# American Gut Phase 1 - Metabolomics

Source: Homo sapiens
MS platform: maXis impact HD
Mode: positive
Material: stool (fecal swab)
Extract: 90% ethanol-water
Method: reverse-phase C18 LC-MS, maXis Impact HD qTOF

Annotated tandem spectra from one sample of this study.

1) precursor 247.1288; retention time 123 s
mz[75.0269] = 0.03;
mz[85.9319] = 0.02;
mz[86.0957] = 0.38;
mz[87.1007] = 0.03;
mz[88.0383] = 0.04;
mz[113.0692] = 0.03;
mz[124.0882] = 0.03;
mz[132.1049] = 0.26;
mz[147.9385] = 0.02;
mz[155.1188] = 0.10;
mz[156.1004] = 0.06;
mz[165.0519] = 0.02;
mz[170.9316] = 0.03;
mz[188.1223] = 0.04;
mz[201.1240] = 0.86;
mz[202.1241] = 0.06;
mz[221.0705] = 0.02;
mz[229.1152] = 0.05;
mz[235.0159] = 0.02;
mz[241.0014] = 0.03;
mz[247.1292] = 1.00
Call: The ion is C10H19N2O5+. Another ion of the same compound would help confirm this.
Peaks:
86.0957 C5H12N+
88.0383 C3H6NO2+
201.1240 C9H17N2O3+
247.1292 precursor

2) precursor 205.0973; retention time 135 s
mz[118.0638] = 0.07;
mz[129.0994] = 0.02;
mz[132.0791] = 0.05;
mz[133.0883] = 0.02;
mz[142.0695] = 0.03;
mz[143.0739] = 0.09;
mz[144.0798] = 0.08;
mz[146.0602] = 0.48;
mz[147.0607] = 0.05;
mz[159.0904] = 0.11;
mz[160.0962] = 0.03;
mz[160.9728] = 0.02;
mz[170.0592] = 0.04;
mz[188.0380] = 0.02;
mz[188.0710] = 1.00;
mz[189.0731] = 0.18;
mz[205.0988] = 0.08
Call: C11H12N2O2, seen as [M+H]+. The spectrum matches Tryptophan, NC(Cc1c[nH]c2ccccc12)C(=O)O (MSI level 2). Ambiguous: O=C(O)CNCc1c[nH]c2ccccc12 fits too. Compound class: Organoheterocyclic compounds / Indoles and derivatives.
Peaks:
144.0798 C10H10N+
146.0602 C9H8NO+
159.0904 C10H11N2+
170.0592 C11H8NO+
188.0710 C11H10NO2+
205.0988 precursor

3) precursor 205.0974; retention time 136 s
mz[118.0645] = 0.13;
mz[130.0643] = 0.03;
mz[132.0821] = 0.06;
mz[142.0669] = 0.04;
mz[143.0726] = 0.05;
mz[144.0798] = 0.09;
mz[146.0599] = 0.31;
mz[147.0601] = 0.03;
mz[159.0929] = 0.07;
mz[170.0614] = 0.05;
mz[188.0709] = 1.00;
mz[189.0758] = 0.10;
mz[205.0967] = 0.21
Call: [M+H]+, C11H12N2O2, NC(Cc1c[nH]c2ccccc12)C(=O)O, Tryptophan [level 2] The spectrum does not separate it from O=C(O)CNCc1c[nH]c2ccccc12. Class: Organoheterocyclic compounds / Indoles and derivatives.
Peaks:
118.0645 C8H8N+
130.0643 C9H8N+
144.0798 C10H10N+
146.0599 C9H8NO+
188.0709 C11H10NO2+
205.0967 precursor

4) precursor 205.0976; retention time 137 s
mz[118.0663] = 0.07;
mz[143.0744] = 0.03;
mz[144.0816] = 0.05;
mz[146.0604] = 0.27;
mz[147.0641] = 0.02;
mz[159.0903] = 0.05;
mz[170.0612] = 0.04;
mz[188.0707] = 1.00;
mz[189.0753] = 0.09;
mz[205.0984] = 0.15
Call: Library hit: Tryptophan; C11H12N2O2; [M+H]+; NC(Cc1c[nH]c2ccccc12)C(=O)O. Could also be O=C(O)CNCc1c[nH]c2ccccc12. Compound class: Organoheterocyclic compounds / Indoles and derivatives.
Peaks:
146.0604 C9H8NO+
188.0707 C11H10NO2+
205.0984 precursor

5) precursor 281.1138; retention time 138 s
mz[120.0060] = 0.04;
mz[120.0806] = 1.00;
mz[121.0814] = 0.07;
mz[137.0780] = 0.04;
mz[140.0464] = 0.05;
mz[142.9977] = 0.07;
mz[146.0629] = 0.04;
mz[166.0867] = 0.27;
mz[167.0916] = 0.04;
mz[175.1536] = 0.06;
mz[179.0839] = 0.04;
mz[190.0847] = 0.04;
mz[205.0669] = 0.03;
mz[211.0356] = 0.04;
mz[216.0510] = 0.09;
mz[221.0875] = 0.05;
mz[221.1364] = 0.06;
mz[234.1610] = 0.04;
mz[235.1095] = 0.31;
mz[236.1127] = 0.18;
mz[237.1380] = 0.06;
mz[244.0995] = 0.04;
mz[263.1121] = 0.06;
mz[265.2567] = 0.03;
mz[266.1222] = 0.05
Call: Likely formula C13H16N2O5 ([M+H]+, ion C13H17N2O5+). Likely class: Carboxylic acids and derivatives.
Peaks:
120.0806 C8H10N+
142.9977 C5H3O5+
166.0867 C9H12NO2+
190.0847 C11H12NO2+
211.0356 C8H7N2O5+
Ranked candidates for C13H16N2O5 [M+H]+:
Asp-Phe, NC(CC(=O)O)C(=O)NC(Cc1ccccc1)C(=O)O: 20%
beta-aspartyl-phenylalanine, NC(CC(=O)NC(Cc1ccccc1)C(=O)O)C(=O)O: 20%
H-phe-asp-oh, NC(Cc1ccccc1)C(=O)NC(CC(=O)O)C(=O)O: 14%
none of these: 46%

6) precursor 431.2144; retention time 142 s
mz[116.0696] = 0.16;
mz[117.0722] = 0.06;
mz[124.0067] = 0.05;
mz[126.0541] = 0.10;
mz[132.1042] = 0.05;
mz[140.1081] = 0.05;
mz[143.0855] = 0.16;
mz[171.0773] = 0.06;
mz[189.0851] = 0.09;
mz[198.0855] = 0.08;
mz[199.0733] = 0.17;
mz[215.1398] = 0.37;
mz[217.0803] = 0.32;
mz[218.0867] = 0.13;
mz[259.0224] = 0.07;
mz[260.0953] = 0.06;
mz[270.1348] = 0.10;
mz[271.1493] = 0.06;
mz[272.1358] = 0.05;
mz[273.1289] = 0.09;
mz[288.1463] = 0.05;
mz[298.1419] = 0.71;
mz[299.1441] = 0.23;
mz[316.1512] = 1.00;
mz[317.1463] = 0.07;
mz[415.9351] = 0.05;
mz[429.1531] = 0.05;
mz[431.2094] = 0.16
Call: Likely formula C18H30N4O8 ([M+H]+, ion C18H31N4O8+). Likely class: Carboxylic acids and derivatives.
Peaks:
116.0696 C5H10NO2+
126.0541 C6H8NO2+
143.0855 C11H11+
199.0733 C11H9N3O+•
215.1398 C10H19N2O3+
217.0803 C8H13N2O5+
271.1493 C9H23N2O7+
273.1289 C8H21N2O8+
431.2094 precursor

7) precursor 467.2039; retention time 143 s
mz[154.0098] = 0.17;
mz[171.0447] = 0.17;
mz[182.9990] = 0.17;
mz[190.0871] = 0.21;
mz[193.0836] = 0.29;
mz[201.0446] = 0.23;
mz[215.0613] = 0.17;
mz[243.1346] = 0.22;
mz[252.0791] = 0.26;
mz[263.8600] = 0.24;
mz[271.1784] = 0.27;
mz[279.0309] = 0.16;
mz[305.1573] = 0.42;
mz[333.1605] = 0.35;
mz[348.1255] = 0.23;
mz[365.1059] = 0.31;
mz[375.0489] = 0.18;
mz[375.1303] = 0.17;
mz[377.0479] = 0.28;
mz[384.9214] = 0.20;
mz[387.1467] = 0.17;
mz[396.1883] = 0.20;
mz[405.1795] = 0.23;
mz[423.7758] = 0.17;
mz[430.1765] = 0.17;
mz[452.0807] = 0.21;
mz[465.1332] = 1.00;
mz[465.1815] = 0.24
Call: No confident match or formula.

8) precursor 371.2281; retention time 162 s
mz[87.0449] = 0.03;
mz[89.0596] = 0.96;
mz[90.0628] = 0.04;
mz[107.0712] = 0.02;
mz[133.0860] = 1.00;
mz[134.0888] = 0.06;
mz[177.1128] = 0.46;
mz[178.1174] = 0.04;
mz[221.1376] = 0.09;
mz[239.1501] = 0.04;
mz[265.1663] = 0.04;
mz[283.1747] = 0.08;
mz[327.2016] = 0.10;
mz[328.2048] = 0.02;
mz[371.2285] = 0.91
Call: The ion is C16H35O9+. Likely class: Organooxygen compounds.
Peaks:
89.0596 C4H9O2+
177.1128 C8H17O4+
221.1376 C10H21O5+
283.1747 C12H27O7+
327.2016 C14H31O8+
371.2285 precursor
